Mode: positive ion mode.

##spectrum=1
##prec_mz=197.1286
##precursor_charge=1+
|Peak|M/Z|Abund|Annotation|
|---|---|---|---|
|1|84.0446|999|C4H6NO+|
|2|86.0966|963|C5H12N+|
|3|96.0444|49|C5H6NO+|
|4|113.0710|55|C5H9N2O+ (C5H8O lost)|
|5|129.0659|151|C5H9N2O2+ (C5H8 lost)|
|6|141.0659|82|C6H9N2O2+ (C4H8 lost)|
|7|152.1071|79|C9H14NO+ (CH3NO lost)|
|8|197.1286|165|C10H17N2O2+ precursor|
END
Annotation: Ion formula C10H17N2O2+; adduct and structure open. Class: Carboxylic acids and derivatives. RT = 110 s

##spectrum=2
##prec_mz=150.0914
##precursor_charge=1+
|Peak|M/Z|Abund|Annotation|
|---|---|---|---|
|1|91.0543|169|C7H7+ (C2H5NO lost)|
|2|105.0700|999|C8H9+ (CH3NO lost)|
|3|133.0648|65|C9H9O+ (NH3 lost)|
|4|150.0915|109|C9H12NO+ precursor|
END
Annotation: Ion formula C9H12NO+; adduct and structure open. Class: Benzene and substituted derivatives. RT = 128 s

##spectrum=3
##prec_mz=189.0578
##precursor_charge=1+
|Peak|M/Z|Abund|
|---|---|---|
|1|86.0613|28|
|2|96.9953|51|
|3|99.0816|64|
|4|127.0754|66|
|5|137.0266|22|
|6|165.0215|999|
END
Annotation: Not annotated. RT = 108 s

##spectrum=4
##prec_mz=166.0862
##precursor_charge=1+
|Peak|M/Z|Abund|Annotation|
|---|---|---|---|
|1|94.0651|19|C6H8N+ (C3H4O2 lost)|
|2|107.0731|14||
|3|110.0600|13||
|4|120.0446|10|C7H6NO+ (C2H6O lost)|
|5|120.0808|19||
|6|122.0964|28|C8H12N+ (CO2 lost)|
|7|124.0757|10||
|8|138.0550|225|C7H8NO2+ (C2H4 lost)|
|9|142.9672|10||
|10|148.0757|34|C9H10NO+ (H2O lost)|
|11|150.0549|12|C8H8NO2+ (CH4 lost)|
|12|151.0629|377|C8H9NO2+•|
|13|166.0864|999|C9H12NO2+ precursor|
END
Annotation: Level 3: related to the [M+H]+ ion of m-Cumenyl methylcarbamate, CNC(=O)Oc1cccc(C(C)C)c1, with -C2H4 (-28.0313 Da). (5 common, 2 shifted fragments) Ion C9H12NO2+, neutral C9H11NO2. The link is tentative. RT = 178 s

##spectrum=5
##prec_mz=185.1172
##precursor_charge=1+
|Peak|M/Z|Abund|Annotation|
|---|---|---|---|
|1|81.0701|20||
|2|84.9598|599||
|3|86.0603|23||
|4|93.0701|20||
|5|95.0856|757|C7H11+ (C3H6O3 lost)|
|6|99.0804|73|C6H11O+ (C4H6O2 lost)|
|7|102.9702|142||
|8|107.0858|22||
|9|114.9563|64||
|10|115.1227|21||
|11|115.9639|23||
|12|116.9718|51||
|13|120.9809|92||
|14|121.1014|21||
|15|123.0805|999|C8H11O+ (C2H6O2 lost)|
|16|132.9667|64||
|17|134.0124|21||
|18|141.0912|76|C8H13O2+ (C2H4O lost)|
|19|143.9966|136||
|20|158.0273|23||
|21|161.9693|49||
|22|162.0074|196||
|23|167.1069|161|C10H15O2+ (H2O lost)|
END
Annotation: Ion formula C10H17O3+; adduct and structure open. RT = 161 s

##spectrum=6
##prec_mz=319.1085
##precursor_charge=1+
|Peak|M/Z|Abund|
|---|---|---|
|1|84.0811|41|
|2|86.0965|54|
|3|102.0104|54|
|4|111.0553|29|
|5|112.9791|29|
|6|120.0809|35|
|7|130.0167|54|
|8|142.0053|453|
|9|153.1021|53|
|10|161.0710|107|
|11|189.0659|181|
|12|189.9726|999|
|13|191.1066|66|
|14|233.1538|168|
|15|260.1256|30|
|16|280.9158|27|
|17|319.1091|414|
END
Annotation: No confident match or formula. RT = 175 s

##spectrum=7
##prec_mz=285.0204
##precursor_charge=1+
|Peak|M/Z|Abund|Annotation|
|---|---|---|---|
|1|92.0494|68|C6H6N+ (piece *c1ccc(N)cc1)|
|2|108.0444|362|C6H6NO+|
|3|130.0166|37|C4H5ClN3+ (piece *Nc1ccc(Cl)nn1)|
|4|156.0113|999|C6H6NO2S+ (piece *S(=O)(=O)c1ccc(N)cc1)|
|5|285.0204|180|C10H10ClN4O2S+ precursor|
END
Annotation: [M+H]+, C10H9ClN4O2S, Nc1ccc(S(=O)(=O)Nc2ccc(Cl)nn2)cc1, Sulfachloropyridazine [level 2]. Compound class: Benzenoids / Benzene and substituted derivatives. RT = 135 s

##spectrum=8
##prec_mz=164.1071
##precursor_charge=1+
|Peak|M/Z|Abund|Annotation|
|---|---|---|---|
|1|91.0542|206|C7H7+ (C3H7NO lost)|
|2|119.0855|999|C9H11+ (CH3NO lost)|
|3|122.0964|24||
|4|164.1070|133|C10H14NO+ precursor|
END
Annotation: Ion formula C10H14NO+; adduct and structure open. RT = 158 s

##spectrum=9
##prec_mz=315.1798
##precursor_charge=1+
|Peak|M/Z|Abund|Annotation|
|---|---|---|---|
|1|81.0700|52|C6H9+|
|2|85.0285|26||
|3|86.0967|87||
|4|99.0443|21||
|5|101.0597|23||
|6|109.0648|56|C7H9O+|
|7|109.1012|122|C8H13+|
|8|123.0804|24||
|9|123.1169|302|C9H15+|
|10|129.0548|70|C6H9O3+|
|11|132.1020|23||
|12|133.1007|22||
|13|135.1168|170|C10H15+|
|14|147.0654|26||
|15|151.0756|27||
|16|151.1117|172|C10H15O+|
|17|163.1120|127|C11H15O+|
|18|225.1487|140|C13H21O3+ (C3H6O3 lost)|
|19|267.1590|568|C15H23O4+ (CH4O2 lost)|
|20|297.1367|38||
|21|297.1690|999|C16H25O5+ (H2O lost)|
END
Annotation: Ion formula C16H27O6+; adduct and structure open. RT = 191 s

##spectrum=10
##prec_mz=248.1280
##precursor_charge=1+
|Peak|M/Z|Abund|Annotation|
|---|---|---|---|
|1|113.0598|25||
|2|145.0644|27||
|3|161.0598|315|C10H9O2+ (C4H9NO lost)|
|4|163.0754|84|C10H11O2+ (C4H7NO lost)|
|5|164.0709|71|C9H10NO2+ (C5H8O lost)|
|6|189.0547|416|C11H9O3+ (C3H9N lost)|
|7|203.1066|999|C13H15O2+ (CH3NO lost)|
|8|206.0813|345|C11H12NO3+ (C3H6 lost)|
|9|206.1166|86|C12H16NO2+ (C2H2O lost)|
|10|231.1015|531|C14H15O3+ (NH3 lost)|
|11|248.1270|250|C14H18NO3+ precursor|
END
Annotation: Ion formula C14H18NO3+; adduct and structure open. RT = 171 s

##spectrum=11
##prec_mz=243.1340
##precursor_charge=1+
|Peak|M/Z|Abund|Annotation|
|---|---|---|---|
|1|84.0446|672|C4H6NO+|
|2|86.0966|999|C5H12N+|
|3|102.0914|37||
|4|113.0711|22||
|5|129.0659|100|C5H9N2O2+|
|6|132.1020|841|C6H14NO2+|
|7|141.0659|93|C6H9N2O2+|
|8|197.1286|768|C10H17N2O2+ (CH2O2 lost)|
|9|225.1236|38||
|10|243.1335|179|C11H19N2O4+ precursor|
END
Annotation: Ion formula C11H19N2O4+; adduct and structure open. Class: Carboxylic acids and derivatives. RT = 114 s

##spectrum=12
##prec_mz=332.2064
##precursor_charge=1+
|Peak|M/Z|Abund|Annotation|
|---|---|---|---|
|1|109.1012|47|C8H13+|
|2|123.1168|123|C9H15+|
|3|129.0546|61|C6H9O3+|
|4|147.0649|27||
|5|151.1118|151|C10H15O+|
|6|225.1486|555|C13H21O3+|
|7|297.1693|999|C16H25O5+ (H2O + NH3 lost)|
END
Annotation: Ion formula C16H30NO6+; adduct and structure open. RT = 186 s

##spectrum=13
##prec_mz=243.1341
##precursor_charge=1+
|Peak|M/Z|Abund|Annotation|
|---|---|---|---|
|1|84.0445|688|C4H6NO+|
|2|86.0964|999|C5H12N+|
|3|102.0913|21||
|4|129.0659|91|C5H9N2O2+|
|5|132.1019|725|C6H14NO2+|
|6|141.0658|80|C6H9N2O2+|
|7|197.1284|616|C10H17N2O2+ (CH2O2 lost)|
|8|225.1234|28||
|9|243.1337|136|C11H19N2O4+ precursor|
END
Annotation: Ion formula C11H19N2O4+; adduct and structure open. Class: Carboxylic acids and derivatives. RT = 108 s

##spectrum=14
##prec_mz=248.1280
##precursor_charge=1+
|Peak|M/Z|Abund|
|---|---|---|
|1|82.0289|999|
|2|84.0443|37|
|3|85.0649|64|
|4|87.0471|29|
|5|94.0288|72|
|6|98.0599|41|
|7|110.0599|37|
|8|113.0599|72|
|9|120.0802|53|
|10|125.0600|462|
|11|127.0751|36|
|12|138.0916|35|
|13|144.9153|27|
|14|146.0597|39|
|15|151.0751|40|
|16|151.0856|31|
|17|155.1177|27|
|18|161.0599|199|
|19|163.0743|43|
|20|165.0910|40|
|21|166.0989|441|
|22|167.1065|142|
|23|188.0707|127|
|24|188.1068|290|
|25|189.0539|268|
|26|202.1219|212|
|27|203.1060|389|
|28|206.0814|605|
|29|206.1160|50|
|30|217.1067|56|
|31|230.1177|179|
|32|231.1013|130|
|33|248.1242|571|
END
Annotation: No confident match or formula. RT = 165 s

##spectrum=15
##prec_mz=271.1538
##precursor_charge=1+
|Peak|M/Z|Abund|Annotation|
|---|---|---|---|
|1|81.0702|138|C6H9+|
|2|85.0284|72|C4H5O2+|
|3|93.0699|42|C7H9+|
|4|95.0493|42|C6H7O+|
|5|95.0856|54|C7H11+|
|6|99.0441|89|C5H7O2+|
|7|103.0390|39||
|8|107.0855|89|C8H11+|
|9|109.0648|104|C7H9O+|
|10|109.1012|573|C8H13+|
|11|111.0807|46|C7H11O+|
|12|113.0599|46|C6H9O2+|
|13|121.1012|38||
|14|123.0806|100|C8H11O+|
|15|123.1168|999|C9H15+|
|16|125.0963|50|C8H13O+|
|17|131.0340|311|C5H7O4+|
|18|133.1011|102|C10H13+|
|19|151.1119|773|C10H15O+|
|20|157.0500|124|C7H9O4+|
|21|169.1222|128|C10H17O2+|
|22|225.1487|783|C13H21O3+ (CH2O2 lost)|
|23|253.1434|609|C14H21O4+ (H2O lost)|
|24|271.1540|712|C14H23O5+ precursor|
END
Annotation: Ion formula C14H23O5+; adduct and structure open. RT = 189 s

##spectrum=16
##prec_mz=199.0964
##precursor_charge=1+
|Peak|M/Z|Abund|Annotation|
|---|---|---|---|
|1|86.0965|137||
|2|93.0699|34||
|3|95.0855|231|C7H11+|
|4|107.0855|98|C8H11+ (C2H4O4 lost)|
|5|111.0805|133|C7H11O+ (C3H4O3 lost)|
|6|135.0804|56|C9H11O+ (CH2O2 + H2O lost)|
|7|139.0754|999|C8H11O2+ (C2H4O2 lost)|
|8|153.0911|38||
END
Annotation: Ion C10H15O4+; neutral C10H14O4, RDBE 4; structure open. RT = 154 s

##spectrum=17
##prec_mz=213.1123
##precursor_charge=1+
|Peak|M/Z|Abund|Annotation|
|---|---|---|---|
|1|81.0699|21|C6H9+|
|2|83.0493|22|C5H7O+|
|3|86.0966|63||
|4|88.0757|52||
|5|95.0855|451|C7H11+|
|6|99.0804|45|C6H11O+|
|7|105.0700|69|C8H9+|
|8|107.0854|95|C8H11+|
|9|109.0649|49|C7H9O+|
|10|111.0553|33||
|11|113.0598|42||
|12|114.0674|47||
|13|123.0805|999|C8H11O+ (C3H6O3 lost)|
|14|125.0961|24|C8H13O+ (C3H4O3 lost)|
|15|126.0674|56||
|16|127.0753|66||
|17|133.0648|103|C9H9O+ (C2H8O3 lost)|
|18|141.0910|247|C8H13O2+ (C3H4O2 lost)|
|19|151.0754|188|C9H11O2+ (C2H6O2 lost)|
|20|153.0910|40|C9H13O2+ (C2H4O2 lost)|
|21|167.1065|124|C10H15O2+ (CH2O2 lost)|
|22|167.1184|83||
|23|168.1385|45||
|24|169.0859|37|C9H13O3+ (C2H4O lost)|
|25|171.1022|56||
|26|181.0968|29||
|27|185.1177|126|C10H17O3+ (CO lost)|
|28|195.1016|130|C11H15O3+ (H2O lost)|
|29|213.1120|463|C11H17O4+ precursor|
END
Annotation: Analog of Cantharidin (CC12C(=O)OC(=O)C1(C)C1CCC2O1); mass difference +16.0313, +CH4. (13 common, 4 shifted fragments) That gives C11H16O4 ([M+H]+). The scaffold is a hypothesis. RT = 150 s

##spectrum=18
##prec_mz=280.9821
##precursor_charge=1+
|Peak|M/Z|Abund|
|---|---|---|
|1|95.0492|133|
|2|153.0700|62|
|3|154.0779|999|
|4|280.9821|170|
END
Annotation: No confident match or formula. RT = 114 s

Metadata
Species: Homo sapiens
MS platform: Q Exactive
Preparation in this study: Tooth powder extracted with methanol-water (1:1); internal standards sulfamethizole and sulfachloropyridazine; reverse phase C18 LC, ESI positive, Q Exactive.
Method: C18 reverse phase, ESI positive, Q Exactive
Material: tooth powder
Clinical group: no disease reported
Extract: methanol-water (1:1)
Data set: phase2 1000 teeth
